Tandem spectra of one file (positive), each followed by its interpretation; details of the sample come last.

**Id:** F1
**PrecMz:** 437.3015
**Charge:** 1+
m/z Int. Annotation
55.0547 9 C4H7+
67.0546 8 C5H7+
69.0702 10 C5H9+
81.0448 6 C4H5N2+
81.0700 11 C6H9+
83.0857 21 C6H11+
93.0698 9 C7H9+
95.0603 5 C5H7N2+
95.0855 9 C7H11+
105.0698 5 C8H9+
107.0855 10 C8H11+
109.1015 8 C8H13+
111.0808 8 C7H11O+
119.0858 7 C9H11+
121.1012 6 C9H13+
123.0555 65 C6H7N2O+
125.0963 8 C8H13O+
131.0859 5 C10H11+
141.0661 97 C6H9N2O2+
142.0695 6
147.0808 7 C10H11O+
147.1169 6 C11H15+
149.0961 5 C10H13O+
186.2096 5
189.1276 5 C13H17O+
249.1459 8
426.8771 5
437.3015 100 C24H41N2O5+ (precursor)
Ion C24H41N2O5+, likely [M+H]+ of C24H40N2O5; structure open. (p = 0.73). RT = 251 s

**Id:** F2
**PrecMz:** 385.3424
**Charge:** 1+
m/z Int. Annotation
55.0547 8 C4H7+
67.0546 9 C5H7+
69.0702 7 C5H9+
72.0810 52 C4H10N+
81.0700 16 C6H9+
87.0442 10 C4H7O2+
93.0699 9 C7H9+
95.0492 7 C6H7O+
95.0855 18 C7H11+
97.0648 7 C6H9O+
97.1013 12 C7H13+
98.0600 8 C5H8NO+
99.0442 10 C5H7O2+
105.0701 7 C8H9+
109.1013 16 C8H13+
121.1014 18 C9H13+
123.0805 10 C8H11O+
123.1170 11 C9H15+
135.1171 12 C10H15+
147.1171 9 C11H15+
181.1219 7 C11H17O2+
184.1335 14 C10H18NO2+
315.1962 9
350.3056 81 C22H40NO2+ (H2O + NH3 lost)
351.3079 23
367.3319 100 C22H43N2O2+ (H2O lost)
368.3359 28
385.3427 56 C22H45N2O3+ (precursor)
Ion C22H45N2O3+, likely [M+H]+ of C22H44N2O3; structure open. (p = 0.94). RT = 252 s

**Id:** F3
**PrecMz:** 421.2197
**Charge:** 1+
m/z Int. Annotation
59.0495 4
67.0546 6 C5H7+
71.0493 4
81.0700 10 C6H9+
85.0648 6 C5H9O+
91.8887 4
95.0855 14 C7H11+
97.1014 4
107.0856 7 C8H11+
109.1014 6 C8H13+
116.0711 4
121.1014 5 C9H13+
123.0807 5 C8H11O+
125.0963 8 C8H13O+
131.0858 4
133.1012 6 C10H13+
147.1174 4 C11H15+
149.0238 6 C8H5O3+
149.0598 6 C9H9O2+
150.0631 4
160.0429 4
161.0961 4
164.1074 4
211.0943 70 C9H16NaO4+
212.0974 4
233.1149 100 C12H18NaO3+
234.1183 12
421.2196 69 C21H34NaO7+ (precursor)
Ion C21H34NaO7+, likely [M+Na]+ of C21H34O7; structure open. (p = 0.92). RT = 257 s

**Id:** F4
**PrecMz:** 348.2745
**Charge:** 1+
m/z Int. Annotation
67.0545 4
81.0700 5 C6H9+
93.0699 5 C7H9+
95.0855 4
97.1012 3
107.0856 6 C8H11+
113.0598 45 C6H9O2+
121.1013 18 C9H13+
125.0963 4 C8H13O+
135.1171 13 C10H15+
147.1170 3
149.1326 3
151.1117 3
165.0546 3
189.1125 6 C9H17O4+
259.2057 6 C18H27O+ (H11NO4 lost)
277.2162 100 C18H29O2+ (H9NO3 lost)
278.2195 22
295.2267 27 C18H31O3+ (2 H2O + NH3 lost)
296.2302 7
313.2372 4
Ion C18H38NO5+, likely [M+NH4]+ of C18H34O5; structure open. (p = 0.97). RT = 262 s

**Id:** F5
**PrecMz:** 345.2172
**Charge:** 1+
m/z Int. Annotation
71.0858 4 C5H11+
81.0701 5 C6H9+
83.0857 4 C6H11+
89.0597 7
95.0855 6 C7H11+
99.0804 5 C6H11O+
107.0857 4 C8H11+
121.1014 5 C9H13+
125.0965 4 C8H13O+
133.0862 6
146.0602 22 C9H8NO+
147.0555 24 C8H7N2O+
149.0962 4 C10H13O+
161.0708 6 C9H9N2O+
172.0392 5 C10H6NO2+
187.0240 5
189.1125 5
205.0610 5 C10H9N2O3+
206.0690 11 C10H10N2O3+•
207.0771 6 C10H11N2O3+
219.0765 16 C11H11N2O3+
284.2009 27 C19H26NO+ (CH3NO2 lost)
285.1956 82 C18H25N2O+ (C2H4O2 lost)
286.1994 17
291.1955 6 C18H27O3+ (C2H2N2 lost)
293.2110 6
328.1897 4
345.2173 100 C20H29N2O3+ (precursor)
Ion C20H29N2O3+, likely [M+H]+ of C20H28N2O3; structure open. (p = 0.82). RT = 263 s

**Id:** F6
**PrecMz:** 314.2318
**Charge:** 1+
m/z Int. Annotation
67.0546 37 C5H7+
69.0702 69 C5H9+
81.0701 63 C6H9+
83.0857 36 C6H11+
93.0699 49 C7H9+
95.0855 91 C7H11+
97.0648 28 C6H9O+
107.0856 43 C8H11+
109.1013 41 C8H13+
111.1169 43 C8H15+
121.1014 64 C9H13+
123.1169 28 C9H15+
125.0600 91 C7H9O2+
133.1015 22 C10H13+
135.1170 43 C10H15+
139.1120 40 C9H15O+
147.1170 23 C11H15+
149.0598 99 C9H9O2+
149.1327 35 C11H17+
165.0912 30 C10H13O2+
183.1019 38 C10H15O3+
184.0758 21
195.1022 42
209.1176 21
251.2007 22 C16H27O2+ (CH5NO2 lost)
261.1847 32 C17H25O2+ (2 H2O + NH3 lost)
279.1955 100 C17H27O3+ (H2O + NH3 lost)
279.2322 33
Tentative composition C17H32NO4+. (p = 0.71). RT = 275 s

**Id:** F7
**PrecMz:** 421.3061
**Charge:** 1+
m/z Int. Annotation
67.0546 22 C5H7+
69.0702 6 C5H9+
70.0655 16 C4H8N+
72.0811 21 C4H10N+
81.0700 16 C6H9+
95.0855 17 C7H11+
97.0648 7 C6H9O+
109.1013 12 C8H13+
112.0759 7 C6H10NO+
114.0915 100 C6H12NO+
123.1169 9 C9H15+
131.1181 30 C6H15N2O+
133.1013 10 C10H13+
147.0807 19 C10H11O+
151.0755 8 C9H11O2+
163.0754 9 C10H11O2+
175.0756 22 C11H11O2+
175.1119 8 C12H15O+
203.1073 7 C13H15O2+
227.1796 8 C17H23+
245.1900 16 C17H25O+
253.1545 8 C13H21N2O3+
255.1747 15
273.1845 19 C18H25O2+
274.1880 8
344.2585 18 C22H34NO2+ (C2H7NO2 lost)
403.2954 78 C24H39N2O3+ (H2O lost)
404.2990 25
Ion C24H41N2O4+, likely [M+H]+ of C24H40N2O4; structure open. (p = 0.81). RT = 277 s

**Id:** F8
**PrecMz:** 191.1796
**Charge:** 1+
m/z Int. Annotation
55.0547 6 C4H7+
57.0704 5 C4H9+
69.0702 7 C5H9+
81.0701 4
83.0857 24 C6H11+
87.0440 7
91.0541 7 C7H7+
93.0699 18 C7H9+ (C7H14 lost)
95.0856 10 C7H11+ (C7H12 lost)
105.0700 8 C8H9+ (C6H14 lost)
105.9631 6
107.0856 28 C8H11+ (C6H12 lost)
107.9600 5
108.0891 6
109.0650 5
109.1013 8 C8H13+ (C6H10 lost)
110.0089 10
119.0493 5
119.0857 17 C9H11+ (C5H12 lost)
121.1014 32 C9H13+ (C5H10 lost)
128.0195 24
133.1014 11 C10H13+ (C4H10 lost)
135.1171 100 C10H15+ (C4H8 lost)
136.1205 10
147.1170 4 C11H15+ (C3H8 lost)
149.1326 12 C11H17+ (C3H6 lost)
167.9775 6
191.1798 29 C14H23+ (precursor)
Ion formula C14H23+; adduct and structure open. (p = 1.00). RT = 280 s

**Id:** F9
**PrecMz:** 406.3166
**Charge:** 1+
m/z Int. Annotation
57.0703 18 C4H9+
81.0700 29 C6H9+
95.0855 31 C7H11+
97.1013 16 C7H13+
107.0857 17 C8H11+
109.1013 19 C8H13+
121.1013 32 C9H13+
123.1171 16 C9H15+
141.1277 22 C9H17O+
147.1169 22 C11H15+
149.1325 17 C11H17+
151.0755 16 C9H11O2+
183.1388 33 C11H19O2+
197.1902 18 C13H25O+
215.1645 15 C12H23O3+
251.2367 25
279.2321 69 C18H31O2+
280.2352 17
297.2425 24 C18H33O3+
325.2518 33
353.2680 70 C21H37O4+ (2 H2O + NH3 lost)
354.2722 21
355.2632 24
371.2576 68
371.2794 100 C21H39O5+ (H2O + NH3 lost)
372.2606 16
372.2828 30
389.2691 19
Ion C21H44NO6+, likely [M+NH4]+ of C21H40O6; structure open. Likely class: Fatty Acyls. (p = 0.97). RT = 297 s

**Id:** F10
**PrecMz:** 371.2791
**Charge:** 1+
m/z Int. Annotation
55.0184 7 C3H3O+
57.0704 10 C4H9+
67.0546 8 C5H7+
71.0859 9 C5H11+
73.0287 10 C3H5O2+
79.0546 7 C6H7+
81.0700 19 C6H9+
83.0857 10 C6H11+
89.0598 23
91.0542 12 C7H7+
93.0699 100 C7H9+
94.0733 7
95.0856 22 C7H11+
97.1013 11 C7H13+
107.0856 19 C8H11+
109.1015 13 C8H13+
111.0443 9 C6H7O2+
111.0806 20 C7H11O+
121.1014 13 C9H13+
125.0963 10 C8H13O+
133.0861 9
135.1173 11 C10H15+
143.1068 7 C8H15O2+
149.1327 7 C11H17+
179.0711 9 C10H11O3+
207.0656 9
251.2370 10 C17H31O+
371.2779 9 C21H39O5+ (precursor)
Ion formula C21H39O5+; adduct and structure open. (p = 0.99). RT = 297 s

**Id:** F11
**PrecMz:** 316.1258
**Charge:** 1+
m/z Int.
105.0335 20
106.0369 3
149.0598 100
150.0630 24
Not annotated. RT = 303 s

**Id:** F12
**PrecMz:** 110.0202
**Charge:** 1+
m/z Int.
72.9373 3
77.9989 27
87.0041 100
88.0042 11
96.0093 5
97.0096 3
Unassigned. RT = 310 s

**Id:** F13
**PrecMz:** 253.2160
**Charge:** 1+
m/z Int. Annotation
55.0547 30 C4H7+
57.0704 40 C4H9+
67.0546 13 C5H7+
69.0702 44 C5H9+
71.0859 15 C5H11+
79.0546 22 C6H7+
81.0700 52 C6H9+
83.0857 33 C6H11+
85.1013 100 C6H13+
87.0441 58 C4H7O2+
90.9767 11
91.8889 8
93.0699 12 C7H9+
95.0855 51 C7H11+
97.1014 20 C7H13+
105.0700 11 C8H9+
107.0856 29 C8H11+
109.1014 31 C8H13+
113.0962 47 C7H13O+
119.0858 14 C9H11+
121.1016 21 C9H13+
123.1172 14 C9H15+
131.0708 11
133.1018 20 C10H13+
135.1173 15 C10H15+
147.1170 8
153.1281 9 C10H17O+
212.2380 9
Ion formula C16H29O2+; adduct and structure open. Likely class: Fatty Acyls. (p = 1.00). RT = 333 s

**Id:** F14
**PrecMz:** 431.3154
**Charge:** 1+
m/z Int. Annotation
67.0545 3
81.0700 3 C6H9+
85.0648 11
89.0597 4
95.0855 3 C7H11+
107.0856 8 C8H11+
109.1013 8 C8H13+
113.0598 8
121.1013 13 C9H13+
131.0858 3 C10H11+
133.1014 6 C10H13+
135.1170 3 C10H15+
145.1013 6 C11H13+
147.1170 9 C11H15+
157.1011 19 C12H13+
159.1168 10 C12H15+
171.1169 5 C13H15+
175.1119 7 C12H15O+
197.1329 5 C15H17+
211.1482 3 C16H19+
253.1950 55 C19H25+
254.1984 11
271.2055 100 C19H27O+
272.2089 20
355.2631 7
413.3048 19
414.3084 7
431.3154 7 C27H43O4+ (precursor)
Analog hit: diosgenin | CC1CCC2(OC1)OC1CC3C4CC=C5CC(O)CCC5(C)C4CCC3(C)C1C2C | [M+H]+ | delta +15.9949 | +O. So [M+H]+ of C27H42O4. Most simply an extra oxygen (hydroxylated or oxidized form), position undetermined. The formula is firmer than the structure. RT = 333 s

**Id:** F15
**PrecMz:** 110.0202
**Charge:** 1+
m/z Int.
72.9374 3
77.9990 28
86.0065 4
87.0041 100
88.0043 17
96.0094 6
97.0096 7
No confident match or formula. RT = 342 s

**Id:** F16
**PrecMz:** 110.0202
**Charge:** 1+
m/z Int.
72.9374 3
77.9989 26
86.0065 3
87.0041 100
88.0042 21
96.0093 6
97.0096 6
Unknown. RT = 354 s

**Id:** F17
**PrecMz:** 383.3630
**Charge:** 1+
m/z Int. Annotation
86.0965 36 C5H12N+
120.0656 5
128.1072 41 C7H14NO+
129.1108 4
145.1337 100 C7H17N2O+
146.1371 9
317.2062 23
324.3251 6
341.3521 5 C21H45N2O+ (C2H2O lost)
383.3631 28 C23H47N2O2+ (precursor)
Ion C23H47N2O2+, likely [M+H]+ of C23H46N2O2; structure open. (p = 0.98). RT = 378 s.
Candidates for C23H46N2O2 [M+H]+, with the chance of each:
  CCCCCCCCCCCCCCCC(=O)NCCCCCNC(C)=O (in silico): 19%
  none of these: 81%

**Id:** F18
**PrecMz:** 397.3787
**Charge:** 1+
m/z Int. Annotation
69.0701 5 C5H9+
86.0965 70 C5H12N+
87.0998 5
142.1229 39 C8H16NO+
143.1260 4
145.1338 4
159.1491 100 C8H19N2O+
160.1522 8
324.3262 10 C21H42NO+ (C3H7NO lost)
341.3527 14 C21H45N2O+ (C3H4O lost)
397.3786 60 C24H49N2O2+ (precursor)
Ion C24H49N2O2+, likely [M+H]+ of C24H48N2O2; structure open. (p = 0.97). RT = 390 s.
Candidates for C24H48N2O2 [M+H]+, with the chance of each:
  CCCCCCCCCCCCCCCC(=O)NCCCCCNC(=O)CC (in silico): 13%
  none of these: 87%

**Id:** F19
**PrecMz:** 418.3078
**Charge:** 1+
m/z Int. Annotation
91.0616 6
107.0858 8 C8H11+
149.0236 11
164.0833 14 C8H15KN+
165.0912 100 C10H13O2+
316.9277 9
372.3017 8
386.2473 8
400.2972 11 C24H43KNO+ (H2O lost)
401.3002 7
418.3080 24 C24H45KNO2+ (precursor)
Ion formula C24H45KNO2+; adduct and structure open. Another ion of the same compound would help confirm this. (p = 0.92). RT = 393 s

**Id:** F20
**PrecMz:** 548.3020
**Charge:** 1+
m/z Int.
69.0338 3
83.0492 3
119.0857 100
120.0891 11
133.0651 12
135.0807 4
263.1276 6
No annotation. RT = 403 s

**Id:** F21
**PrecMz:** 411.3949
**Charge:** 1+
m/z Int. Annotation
72.0859 4
74.9810 4
80.9480 9
85.9548 4
86.0965 41 C5H12N+
95.0855 5 C7H11+
97.0647 4 C6H9O+
109.8489 4
111.0983 4
126.0828 4
128.1072 55 C7H14NO+
140.0682 5
145.1338 100 C7H17N2O+
146.1372 8
176.0948 6
180.9917 4
216.9234 6
225.0207 5
345.2382 22
411.3937 31 C25H51N2O2+ (precursor)
Ion C25H51N2O2+, likely [M+H]+ of C25H50N2O2; structure open. (p = 0.95). RT = 413 s.
Candidates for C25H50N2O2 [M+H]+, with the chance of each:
  CCCCCCCCCCCCCCCCCC(=O)NCCCCCNC(C)=O (in silico): 21%
  none of these: 79%

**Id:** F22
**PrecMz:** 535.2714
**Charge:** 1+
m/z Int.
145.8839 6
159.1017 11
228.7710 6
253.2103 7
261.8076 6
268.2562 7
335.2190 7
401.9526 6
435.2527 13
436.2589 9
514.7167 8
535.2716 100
Unknown. RT = 424 s

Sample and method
Organism or sample type: Homo sapiens
Mass spectrometer: Q Exactive
Study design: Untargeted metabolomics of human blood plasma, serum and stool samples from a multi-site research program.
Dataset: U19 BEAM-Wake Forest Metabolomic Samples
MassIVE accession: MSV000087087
